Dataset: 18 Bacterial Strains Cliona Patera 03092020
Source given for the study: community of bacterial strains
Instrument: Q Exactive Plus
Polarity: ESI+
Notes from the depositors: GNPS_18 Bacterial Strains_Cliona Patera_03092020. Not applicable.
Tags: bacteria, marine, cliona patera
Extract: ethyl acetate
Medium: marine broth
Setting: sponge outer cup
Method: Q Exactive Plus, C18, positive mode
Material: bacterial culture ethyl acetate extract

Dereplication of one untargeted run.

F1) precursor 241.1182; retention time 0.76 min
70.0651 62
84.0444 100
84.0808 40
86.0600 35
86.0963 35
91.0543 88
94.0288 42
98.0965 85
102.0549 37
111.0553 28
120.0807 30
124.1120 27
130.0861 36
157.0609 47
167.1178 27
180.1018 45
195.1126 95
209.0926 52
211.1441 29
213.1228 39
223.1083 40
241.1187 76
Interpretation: Composition C11H17N2O4+; not identified further. Class: Carboxylic acids and derivatives.
Peak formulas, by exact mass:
  241.1187 = C11H17N2O4+ (precursor)
  223.1083 = C11H15N2O3+ loss of H2O
  213.1228 = C10H17N2O3+ loss of CO
  209.0926 = C10H13N2O3+ loss of CH4O
  195.1126 = C10H15N2O2+ loss of CH2O2
  180.1018 = C10H14NO2+ loss of CH3NO2
  167.1178 = C9H15N2O+ loss of C2H2O3
  157.0609 = C6H9N2O3+ loss of C5H8O
  130.0861 = C6H12NO2+
  124.1120 = C8H14N+
  120.0807 = C8H10N+
  111.0553 = C5H7N2O+
  102.0549 = C4H8NO2+
  98.0965 = C6H12N+
  94.0288 = C5H4NO+
  91.0543 = C7H7+
  86.0963 = C5H12N+
  86.0600 = C4H8NO+
  84.0808 = C5H10N+
  84.0444 = C4H6NO+
  70.0651 = C4H8N+

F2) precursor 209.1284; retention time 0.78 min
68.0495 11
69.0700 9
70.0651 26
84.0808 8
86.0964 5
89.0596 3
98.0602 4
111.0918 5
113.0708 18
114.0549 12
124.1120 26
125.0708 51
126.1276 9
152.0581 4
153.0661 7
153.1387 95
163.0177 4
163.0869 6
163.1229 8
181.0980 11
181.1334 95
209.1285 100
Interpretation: Composition C11H17N2O2+; not identified further.
Peak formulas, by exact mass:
  209.1285 = C11H17N2O2+ (precursor)
  181.1334 = C10H17N2O+ loss of CO
  181.0980 = C9H13N2O2+ loss of C2H4
  163.1229 = C10H15N2+ loss of CH2O2
  163.0869 = C9H11N2O+ loss of C2H6O
  153.1387 = C9H17N2+ loss of C2O2
  153.0661 = C7H9N2O2+ loss of C4H8
  126.1276 = C8H16N+ loss of C3HNO2
  125.0708 = C6H9N2O+ loss of C5H8O
  124.1120 = C8H14N+ loss of C3H3NO2
  114.0549 = C5H8NO2+ loss of C6H9N
  113.0708 = C5H9N2O+ loss of C6H8O
  111.0918 = C6H11N2+ loss of C5H6O2
  86.0964 = C5H12N+
  84.0808 = C5H10N+
  70.0651 = C4H8N+
  69.0700 = C5H9+
  68.0495 = C4H6N+

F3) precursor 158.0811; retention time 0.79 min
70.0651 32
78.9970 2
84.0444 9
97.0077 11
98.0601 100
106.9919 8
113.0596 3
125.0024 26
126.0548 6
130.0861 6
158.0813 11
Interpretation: Composition C7H12NO3+; not identified further. Class: Carboxylic acids and derivatives.
Peak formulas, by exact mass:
  158.0813 = C7H12NO3+ (precursor)
  130.0861 = C6H12NO2+ loss of CO
  126.0548 = C6H8NO2+ loss of CH4O
  98.0601 = C5H8NO+ loss of C2H4O2
  84.0444 = C4H6NO+ loss of C3H6O2
  70.0651 = C4H8N+ loss of C3H4O3

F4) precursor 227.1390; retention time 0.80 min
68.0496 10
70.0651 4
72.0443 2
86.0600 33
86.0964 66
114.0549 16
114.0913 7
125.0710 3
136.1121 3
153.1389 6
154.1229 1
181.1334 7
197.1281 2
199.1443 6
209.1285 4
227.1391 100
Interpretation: Ion C11H19N2O3+, likely [M+H]+ of C11H18N2O3; structure open. Class: Carboxylic acids and derivatives.
Chance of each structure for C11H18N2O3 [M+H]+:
  CC(C)CC1NC(=O)C2C(O)CCN2C1=O, p=0.27
  cyclo(L-Leu-L-4-Hyp), CC(C)CC1NC(=O)C2CC(O)CN2C1=O, p=0.12
  cyclo(2-Hydroxy-Pro-Leu), CC(C)CC1NC(=O)C2(O)CCCN2C1=O, p=0.09
  CCC(C)C1NC(=O)C2C(O)CCN2C1=O, p=0.06
  CC(C)CC1N=C(O)C2CCC(O)N2C1=O, p=0.06
  other, p=0.40
Peak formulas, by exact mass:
  227.1391 = C11H19N2O3+ (precursor)
  209.1285 = C11H17N2O2+ loss of H2O
  199.1443 = C10H19N2O2+ loss of CO
  181.1334 = C10H17N2O+ loss of CH2O2
  153.1389 = C9H17N2+ loss of C2H2O3
  136.1121 = C9H14N+ loss of C2H5NO3
  125.0710 = C6H9N2O+
  114.0913 = C6H12NO+
  114.0549 = C5H8NO2+
  86.0964 = C5H12N+
  86.0600 = C4H8NO+
  70.0651 = C4H8N+
  68.0496 = C4H6N+

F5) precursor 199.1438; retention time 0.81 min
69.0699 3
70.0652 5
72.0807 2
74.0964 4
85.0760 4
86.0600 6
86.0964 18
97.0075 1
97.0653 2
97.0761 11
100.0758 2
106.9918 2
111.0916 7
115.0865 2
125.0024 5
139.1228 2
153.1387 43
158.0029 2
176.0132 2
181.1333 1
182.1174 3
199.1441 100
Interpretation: Tentative composition C10H19N2O2+.
Peak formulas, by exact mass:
  199.1441 = C10H19N2O2+ (precursor)
  182.1174 = C10H16NO2+ loss of NH3
  153.1387 = C9H17N2+ loss of CH2O2
  139.1228 = C8H15N2+ loss of C2H4O2
  115.0865 = C5H11N2O+ loss of C5H8O
  111.0916 = C6H11N2+ loss of C4H8O2
  100.0758 = C5H10NO+ loss of C5H9NO
  97.0761 = C5H9N2+
  97.0653 = C6H9O+
  86.0964 = C5H12N+
  86.0600 = C4H8NO+
  85.0760 = C4H9N2+
  74.0964 = C4H12N+
  72.0807 = C4H10N+
  70.0652 = C4H8N+
  69.0699 = C5H9+
